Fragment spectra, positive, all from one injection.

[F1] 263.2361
strong (>30%): 67.0542 [C5H7+ (loss of C13H24O)] 81.0697 [C6H9+ (loss of C12H22O)] 95.0853 [C7H11+ (loss of C11H20O)] 109.1010 [C8H13+ (loss of C10H18O)] 133.1008 [C10H13+ (loss of C8H18O)] 147.1162 [C11H15+ (loss of C7H16O)] 217.0495 217.0850 219.0647 245.0802 245.2254 [C18H29+ (loss of H2O)] 263.2362 [C18H31O+ precursor]
medium (5-30%): 95.0488 [C6H7O+ (loss of C12H24)] 124.0391
Identity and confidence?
Composition C18H31O+; not identified further. Confidence 1.00. RT 0.4 min.

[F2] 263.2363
strong (>30%): 67.0542 [C5H7+ (loss of C13H24O)] 81.0697 [C6H9+ (loss of C12H22O)] 95.0853 [C7H11+ (loss of C11H20O)] 109.1009 [C8H13+ (loss of C10H18O)] 217.0494 219.0646 245.2257 [C18H29+ (loss of H2O)] 263.2362 [C18H31O+ precursor]
medium (5-30%): 121.1007 [C9H13+ (loss of C9H18O)] 123.1165 [C9H15+ (loss of C9H16O)] 133.1009 [C10H13+ (loss of C8H18O)] 147.1164 [C11H15+ (loss of C7H16O)] 217.0852 245.0804
Best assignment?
Composition C18H31O+; not identified further. Confidence 1.00. RT 0.2 min.

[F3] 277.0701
strong (>30%): 203.0698 [C12H11O3+ (loss of C2H2O3)] 213.9221 231.0646 [C13H11O4+ (loss of CH2O2)] 233.0802 [C13H13O4+ (loss of CO2)] 254.9096 259.0595 [C14H11O5+ (loss of H2O)] 272.9201
medium (5-30%): 183.9117 201.9222 205.0853 [C12H13O3+ (loss of C2O3)] 231.9326 236.9378 253.8801 277.0696 [C14H13O6+ precursor]
What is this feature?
Ion C14H13O6+, likely [M+H]+ of C14H12O6; structure open. Confidence 0.90. RT 0.2 min.

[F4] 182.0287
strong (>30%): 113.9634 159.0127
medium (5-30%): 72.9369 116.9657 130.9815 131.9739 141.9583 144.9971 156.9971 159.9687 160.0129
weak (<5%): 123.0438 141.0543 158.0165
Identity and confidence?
Unassigned. RT 0.3 min.

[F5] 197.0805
strong (>30%): 125.0230 [C6H5O3+ (loss of C4H8O)] 137.0593 [C8H9O2+ (loss of C2H4O2)] 153.0905 [C9H13O2+ (loss of CO2)] 181.0854 197.0803 [C10H13O4+ precursor]
medium (5-30%): 81.0696 [C6H9+ (loss of C4H4O4)] 109.0645 [C7H9O+ (loss of C3H4O3)] 115.0386 [C5H7O3+ (loss of C5H6O)] 125.0593 [C7H9O2+ (loss of C3H4O2)] 139.0386 [C7H7O3+ (loss of C3H6O)] 139.0749 [C8H11O2+ (loss of C2H2O2)] 142.0495 151.0749 [C9H11O2+ (loss of CH2O2)] 180.1013
Annotation?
Composition C10H13O4+; not identified further. Confidence 0.99. RT 0.3 min.

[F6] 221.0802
strong (>30%): 175.0749 [C11H11O2+ (loss of CH2O2)] 221.0801 [C12H13O4+ precursor]
medium (5-30%): 69.0334 [C4H5O+ (loss of C8H8O3)] 90.9764 111.0437 [C6H7O2+ (loss of C6H6O2)] 119.0490 [C8H7O+ (loss of C4H6O3)] 147.0801 [C10H11O+ (loss of C2H2O3)] 161.0593 [C10H9O2+ (loss of C2H4O2)] 161.0957 175.1107 177.0543 [C10H9O3+ (loss of C2H4O)] 178.1218 193.0855 [C11H13O3+ (loss of CO)] 203.0698 [C12H11O3+ (loss of H2O)]
Annotation?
Composition C12H13O4+; not identified further. Confidence 1.00. RT 0.5 min.

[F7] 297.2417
strong (>30%): 57.0700 [C4H9+] 67.0542 [C5H7+] 69.0698 [C5H9+] 71.0854 [C5H11+] 81.0697 [C6H9+] 95.0853 [C7H11+] 97.1010 [C7H13+] 99.0802 [C6H11O+ (loss of C12H22O2)] 107.0852 [C8H11+ (loss of C10H22O3)] 109.1009 [C8H13+ (loss of C10H20O3)] 121.1009 [C9H13+ (loss of C9H20O3)] 147.1165 [C11H15+ (loss of C7H18O3)] 232.9270 279.2308 [C18H31O2+ (loss of H2O)]
Best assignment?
Composition C18H33O3+; not identified further. Confidence 1.00. RT 0.3 min.

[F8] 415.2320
strong (>30%): 58.0653 [C3H8N+] 119.0853 312.1693 [C18H22N3O2+ (loss of C4H9NO2)]
medium (5-30%): 132.0803 [C9H10N+] 171.1488 [C9H19N2O+] 189.1016 [C11H13N2O+] 199.1446 214.1063 217.0961 [C12H13N2O2+ (loss of C10H18N2O2)] 256.1797 [C16H22N3+ (loss of C6H9NO4)] 330.1808 [C18H24N3O3+ (loss of C4H7NO)]
weak (<5%): 105.0693 384.0115 415.2333 [C22H31N4O4+ precursor]
What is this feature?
Formula C22H30N4O4, ion [M+H]+. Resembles Tentoxin (O=C1NC(CC(C)C)C(=O)N(C)C(=Cc2ccccc2)C(=O)NCC(=O)N(C)C1C) but not peak for peak; possibly an isomer. (Carboxylic acids and derivatives). RT 0.4 min.

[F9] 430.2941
strong (>30%): 170.1169 [C9H16NO2+] 214.1068 [C10H16NO4+] 412.2836 [C26H38NO3+ (loss of H2O)]
medium (5-30%): 161.1321 [C12H17+] 163.1478 [C12H19+] 182.1172 [C10H16NO2+] 196.1322 [C11H18NO2+] 216.1222 271.2054 340.2257 [C22H30NO2+ (loss of C4H10O2)] 358.2354 [C22H32NO3+ (loss of C4H8O)] 394.2716 [C26H36NO2+ (loss of 2 H2O)] 413.2866 430.2929 [C26H40NO4+ precursor]
What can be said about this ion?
[M+H]+ of C26H39NO4; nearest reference CC1(C2C=CC3CC(C)CC(C)C3C2C(=O)c2c(O)c(C(C)CC)n(C)c2O)OC1C, or a close isomer. RT 0.3 min.

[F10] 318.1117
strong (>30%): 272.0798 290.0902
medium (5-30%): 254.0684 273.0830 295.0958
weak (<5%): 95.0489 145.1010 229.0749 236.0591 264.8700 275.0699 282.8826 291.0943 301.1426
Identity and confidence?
No annotation. RT 0.3 min.

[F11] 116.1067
strong (>30%): 57.0700 [C4H9+ (loss of C2H5NO)] 116.1067 [C6H14NO+ precursor]
medium (5-30%): 69.0698 [C5H9+ (loss of CH5NO)] 70.0650 [C4H8N+ (loss of C2H6O)] 93.0364 98.0962 [C6H12N+ (loss of H2O)]
weak (<5%): 56.9650 70.0731 71.0490 [C4H7O+ (loss of C2H7N)] 75.0258 87.0678 88.0754 [C4H10NO+ (loss of C2H4)] 99.0439 100.1119
What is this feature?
Composition C6H14NO+; not identified further. Confidence 1.00. RT 0.5 min.

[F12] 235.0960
strong (>30%): 189.0905 [C12H13O2+ (loss of CH2O2)] 191.0697 [C11H11O3+ (loss of C2H4O)] 217.0852 [C13H13O3+ (loss of H2O)] 235.0957 [C13H15O4+ precursor]
medium (5-30%): 161.0955 [C11H13O+ (loss of C2H2O3)] 165.0541 [C9H9O3+ (loss of C4H6O)] 174.0671 175.0748 [C11H11O2+ (loss of C2H4O2)] 185.0590 [C12H9O2+ (loss of CH6O2)] 193.0489 [C10H9O4+ (loss of C3H6)] 207.0645 [C11H11O4+ (loss of C2H4)] 217.0492 218.0887
weak (<5%): 113.9635
Best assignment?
Ion C13H15O4+, likely [M+H]+ of C13H14O4; structure open. Confidence 0.82. RT 0.2 min.

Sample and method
Instrument: Q Exactive
Method: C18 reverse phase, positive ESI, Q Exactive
Run type: blank
Project: Chemical and Genetic Fungal Diversity
Repository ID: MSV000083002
